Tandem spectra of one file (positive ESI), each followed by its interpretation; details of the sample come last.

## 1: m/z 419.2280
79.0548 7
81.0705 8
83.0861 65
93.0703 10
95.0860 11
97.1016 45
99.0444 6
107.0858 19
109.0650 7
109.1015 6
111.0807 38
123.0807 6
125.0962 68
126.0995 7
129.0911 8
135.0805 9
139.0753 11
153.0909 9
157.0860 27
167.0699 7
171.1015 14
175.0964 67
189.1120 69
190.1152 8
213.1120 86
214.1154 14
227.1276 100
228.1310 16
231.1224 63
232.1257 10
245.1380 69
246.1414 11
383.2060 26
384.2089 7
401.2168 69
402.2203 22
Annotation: Best ion formula, uncertain: C20H35O9+. This ion alone may not settle the call. Confidence 0.82. RT = 3.8 min.
Assigned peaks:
79.0548: C6H7+
81.0705: C6H9+
83.0861: C6H11+
93.0703: C7H9+
95.0860: C7H11+
97.1016: C7H13+
99.0444: C5H7O2+
107.0858: C8H11+
109.0650: C7H9O+
109.1015: C8H13+
111.0807: C7H11O+
125.0962: C8H13O+
129.0911: C7H13O2+
135.0805: C9H11O+
139.0753: C8H11O2+
153.0909: C9H13O2+
157.0860: C8H13O3+
167.0699: C9H11O3+
171.1015: C9H15O3+
175.0964: C8H15O4+
189.1120: C9H17O4+
213.1120: C11H17O4+
227.1276: C12H19O4+
231.1224: C11H19O5+
245.1380: C12H21O5+
383.2060: C20H31O7+ (2 H2O lost)
401.2168: C20H33O8+ (H2O lost)

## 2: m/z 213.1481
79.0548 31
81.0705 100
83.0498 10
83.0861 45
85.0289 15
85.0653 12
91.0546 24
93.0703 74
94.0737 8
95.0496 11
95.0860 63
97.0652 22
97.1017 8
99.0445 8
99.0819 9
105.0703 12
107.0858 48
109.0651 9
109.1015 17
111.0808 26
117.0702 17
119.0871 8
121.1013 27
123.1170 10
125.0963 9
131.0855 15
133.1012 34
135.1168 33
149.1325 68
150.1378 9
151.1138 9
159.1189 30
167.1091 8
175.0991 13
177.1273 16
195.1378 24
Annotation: Ion formula C12H21O3+; adduct and structure open. Confidence 1.00. RT = 3.8 min.
Assigned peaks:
79.0548: C6H7+
81.0705: C6H9+
83.0498: C5H7O+
83.0861: C6H11+
85.0289: C4H5O2+
85.0653: C5H9O+
91.0546: C7H7+
93.0703: C7H9+
95.0496: C6H7O+
95.0860: C7H11+
97.0652: C6H9O+
97.1017: C7H13+
99.0445: C5H7O2+
105.0703: C8H9+
107.0858: C8H11+
109.0651: C7H9O+
109.1015: C8H13+
111.0808: C7H11O+
117.0702: C9H9+ (C3H12O3 lost)
121.1013: C9H13+ (C3H8O3 lost)
123.1170: C9H15+ (C3H6O3 lost)
125.0963: C8H13O+ (C4H8O2 lost)
131.0855: C10H11+ (C2H10O3 lost)
133.1012: C10H13+ (C2H8O3 lost)
135.1168: C10H15+ (C2H6O3 lost)
149.1325: C11H17+ (CH2O2 + H2O lost)
177.1273: C12H17O+ (2 H2O lost)
195.1378: C12H19O2+ (H2O lost)

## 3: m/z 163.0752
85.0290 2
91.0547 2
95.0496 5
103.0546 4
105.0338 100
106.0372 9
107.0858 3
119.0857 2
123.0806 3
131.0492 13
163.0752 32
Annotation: Ion formula C10H11O2+; adduct and structure open. Confidence 1.00. RT = 3.9 min.
Assigned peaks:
95.0496: C6H7O+ (C4H4O lost)
103.0546: C8H7+ (C2H4O2 lost)
105.0338: C7H5O+ (C3H6O lost)
131.0492: C9H7O+ (CH4O lost)
163.0752: precursor

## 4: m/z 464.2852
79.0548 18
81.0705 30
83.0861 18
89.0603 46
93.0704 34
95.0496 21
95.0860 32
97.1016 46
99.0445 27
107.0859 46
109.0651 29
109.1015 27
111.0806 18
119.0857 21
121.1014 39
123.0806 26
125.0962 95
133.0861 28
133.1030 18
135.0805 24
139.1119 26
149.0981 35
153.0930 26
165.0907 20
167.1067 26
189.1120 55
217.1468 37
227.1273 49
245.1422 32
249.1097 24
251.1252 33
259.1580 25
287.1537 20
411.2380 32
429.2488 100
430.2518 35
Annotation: Ion formula C22H42NO9+; adduct and structure open. Confidence 1.00. RT = 3.9 min.
Assigned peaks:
79.0548: C6H7+
81.0705: C6H9+
83.0861: C6H11+
89.0603: C4H9O2+
93.0704: C7H9+
95.0496: C6H7O+
95.0860: C7H11+
97.1016: C7H13+
99.0445: C5H7O2+
107.0859: C8H11+
109.0651: C7H9O+
109.1015: C8H13+
111.0806: C7H11O+
119.0857: C9H11+
121.1014: C9H13+
125.0962: C8H13O+
133.0861: C6H13O3+
135.0805: C9H11O+
139.1119: C9H15O+
165.0907: C10H13O2+
167.1067: C10H15O2+
189.1120: C9H17O4+
217.1468: C14H19NO+•
227.1273: C12H19O4+
245.1422: C15H19NO2+•
411.2380: C22H35O7+ (2 H2O + NH3 lost)
429.2488: C22H37O8+ (H2O + NH3 lost)

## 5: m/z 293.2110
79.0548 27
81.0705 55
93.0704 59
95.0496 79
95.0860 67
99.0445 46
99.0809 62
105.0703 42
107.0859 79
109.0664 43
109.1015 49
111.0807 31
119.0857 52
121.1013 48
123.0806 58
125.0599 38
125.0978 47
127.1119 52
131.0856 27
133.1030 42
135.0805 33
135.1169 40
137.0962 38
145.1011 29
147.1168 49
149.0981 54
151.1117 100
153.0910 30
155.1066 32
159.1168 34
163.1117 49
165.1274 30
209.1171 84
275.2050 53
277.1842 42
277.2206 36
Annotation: No annotation. RT = 4.1 min

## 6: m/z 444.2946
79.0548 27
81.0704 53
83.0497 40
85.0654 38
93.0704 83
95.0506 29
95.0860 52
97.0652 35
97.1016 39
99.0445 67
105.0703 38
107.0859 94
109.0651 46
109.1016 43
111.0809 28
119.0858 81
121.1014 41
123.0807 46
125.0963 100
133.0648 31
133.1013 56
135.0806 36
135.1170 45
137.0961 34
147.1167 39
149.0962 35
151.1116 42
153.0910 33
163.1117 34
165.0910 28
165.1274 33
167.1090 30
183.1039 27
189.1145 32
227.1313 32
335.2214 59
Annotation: Ion formula C23H42NO7+; adduct and structure open. Confidence 1.00. RT = 4.5 min.
Assigned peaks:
79.0548: C6H7+
81.0704: C6H9+
83.0497: C5H7O+
85.0654: C5H9O+
93.0704: C7H9+
95.0860: C7H11+
97.0652: C6H9O+
97.1016: C7H13+
99.0445: C5H7O2+
105.0703: C8H9+
107.0859: C8H11+
109.0651: C7H9O+
109.1016: C8H13+
111.0809: C7H11O+
119.0858: C9H11+
121.1014: C9H13+
125.0963: C8H13O+
133.0648: C9H9O+
133.1013: C10H13+
135.0806: C9H11O+
135.1170: C10H15+
137.0961: C9H13O+
147.1167: C11H15+
149.0962: C10H13O+
151.1116: C10H15O+
153.0910: C9H13O2+
163.1117: C11H15O+
165.0910: C10H13O2+
165.1274: C11H17O+
183.1039: C13H13N+•
189.1145: C12H15NO+•
227.1313: C15H17NO+•
335.2214: C20H31O4+

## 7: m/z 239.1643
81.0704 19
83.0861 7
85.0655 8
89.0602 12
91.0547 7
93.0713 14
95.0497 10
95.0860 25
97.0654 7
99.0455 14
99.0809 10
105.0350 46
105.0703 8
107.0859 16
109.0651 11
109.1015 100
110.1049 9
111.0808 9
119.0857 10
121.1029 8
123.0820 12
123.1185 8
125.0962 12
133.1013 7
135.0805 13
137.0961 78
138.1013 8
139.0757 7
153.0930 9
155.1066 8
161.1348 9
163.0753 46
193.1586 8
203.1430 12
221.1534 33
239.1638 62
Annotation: Likely formula C14H22O3 ([M+H]+, ion C14H23O3+). Confidence 0.91. RT = 4.5 min.
Assigned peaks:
81.0704: C6H9+
83.0861: C6H11+
85.0655: C5H9O+
91.0547: C7H7+
95.0497: C6H7O+
95.0860: C7H11+
97.0654: C6H9O+
99.0809: C6H11O+
105.0703: C8H9+
107.0859: C8H11+
109.0651: C7H9O+
109.1015: C8H13+
111.0808: C7H11O+
119.0857: C9H11+
125.0962: C8H13O+
133.1013: C10H13+
135.0805: C9H11O+
137.0961: C9H13O+
139.0757: C8H11O2+
155.1066: C9H15O2+ (C5H8O lost)
193.1586: C13H21O+ (CH2O2 lost)
203.1430: C14H19O+ (2 H2O lost)
221.1534: C14H21O2+ (H2O lost)
239.1638: precursor

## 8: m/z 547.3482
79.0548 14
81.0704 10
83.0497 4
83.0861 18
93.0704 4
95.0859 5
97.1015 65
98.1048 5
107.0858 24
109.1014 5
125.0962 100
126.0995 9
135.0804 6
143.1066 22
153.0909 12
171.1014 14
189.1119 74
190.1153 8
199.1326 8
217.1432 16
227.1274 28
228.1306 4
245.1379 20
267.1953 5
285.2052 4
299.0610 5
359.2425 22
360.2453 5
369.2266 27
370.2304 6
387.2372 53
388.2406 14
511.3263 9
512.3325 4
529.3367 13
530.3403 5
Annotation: Likely formula C28H50O10 ([M+H]+, ion C28H51O10+). Confidence 0.85. RT = 4.7 min.
Assigned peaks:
79.0548: C6H7+
81.0704: C6H9+
83.0861: C6H11+
95.0859: C7H11+
97.1015: C7H13+
107.0858: C8H11+
109.1014: C8H13+
125.0962: C8H13O+
135.0804: C9H11O+
143.1066: C8H15O2+
153.0909: C9H13O2+
171.1014: C9H15O3+
189.1119: C9H17O4+
199.1326: C11H19O3+
217.1432: C11H21O4+
227.1274: C12H19O4+
245.1379: C12H21O5+
267.1953: C16H27O3+
359.2425: C19H35O6+
369.2266: C20H33O6+
387.2372: C20H35O7+
511.3263: C28H47O8+ (2 H2O lost)
529.3367: C28H49O9+ (H2O lost)

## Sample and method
Source given for the study: environmental samples
Mass spectrometer: Q-Exactive
Preparation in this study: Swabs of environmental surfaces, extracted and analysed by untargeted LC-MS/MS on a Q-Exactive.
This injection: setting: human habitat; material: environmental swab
Project: MS Human Habitat Group 2
